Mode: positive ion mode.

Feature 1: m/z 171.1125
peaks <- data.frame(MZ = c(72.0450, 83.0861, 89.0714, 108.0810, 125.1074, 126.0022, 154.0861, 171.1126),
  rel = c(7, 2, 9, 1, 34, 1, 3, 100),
  annotation = c("C3H6NO+ (loss of C5H9NO)", "C6H11+ (loss of C2H4N2O2)", "C3H9N2O+ (loss of C5H6O)", "C7H10N+ (loss of CH5NO2)", "C7H13N2+ (loss of CH2O2)", NA, "C8H12NO2+ (loss of NH3)", "C8H15N2O2+ precursor"))
Ion C8H15N2O2+, likely [M+H]+ of C8H14N2O2; structure open. Likely class: Carboxylic acids and derivatives. Elutes at 10.1 min. CE 35.

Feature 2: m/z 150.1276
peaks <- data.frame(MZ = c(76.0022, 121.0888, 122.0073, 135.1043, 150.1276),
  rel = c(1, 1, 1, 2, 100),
  annotation = c(NA, "C8H11N+•", NA, "C9H13N+•", "C10H16N+ precursor"))
Composition C10H16N+; not identified further. Elutes at 10.0 min. CE 35.

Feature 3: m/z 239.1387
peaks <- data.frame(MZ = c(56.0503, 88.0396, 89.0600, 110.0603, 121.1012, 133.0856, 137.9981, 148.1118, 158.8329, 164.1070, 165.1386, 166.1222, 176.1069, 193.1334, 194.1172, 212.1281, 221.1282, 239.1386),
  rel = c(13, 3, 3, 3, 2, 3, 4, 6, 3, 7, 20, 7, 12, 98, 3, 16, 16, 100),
  annotation = c("C3H6N+", NA, NA, NA, NA, NA, NA, "C10H14N+ (loss of C2H5NO3)", NA, "C10H14NO+ (loss of C2H5NO2)", "C10H17N2+ (loss of C2H2O3)", "C10H16NO+ (loss of C2H3NO2)", "C11H14NO+ (loss of CH5NO2)", "C11H17N2O+ (loss of CH2O2)", NA, "C11H18NO3+ (loss of HCN)", "C12H17N2O2+ (loss of H2O)", "C12H19N2O3+ precursor"))
Composition C12H19N2O3+; not identified further. Likely class: Carboxylic acids and derivatives. Elutes at 10.0 min. CE 35.
Possible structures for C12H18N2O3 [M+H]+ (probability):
4% O=C(O)C1C2CNCC(C2)C2CCCC(=O)N21
4% 2-amino-6-(2-formyl-5-methylpyrrol-1-yl)hexanoic acid, Cc1ccc(C=O)n1CCCCC(N)C(=O)O (in silico)
3% O=C(O)C1CC2(CN1)CC1(CCCC1)NC2=O
89% none of these

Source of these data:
Mass spectrometer: Q Exactive
Preparation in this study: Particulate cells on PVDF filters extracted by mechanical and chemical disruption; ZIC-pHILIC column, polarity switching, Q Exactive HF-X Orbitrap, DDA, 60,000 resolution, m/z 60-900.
Method: HILIC positive mode DDA
Run type: pooled QC
This injection: material: Marine particulate matter; chromatography: HILIC; SeQuant ZIC- pHILIC (150 x 2.1mm,5um)
Data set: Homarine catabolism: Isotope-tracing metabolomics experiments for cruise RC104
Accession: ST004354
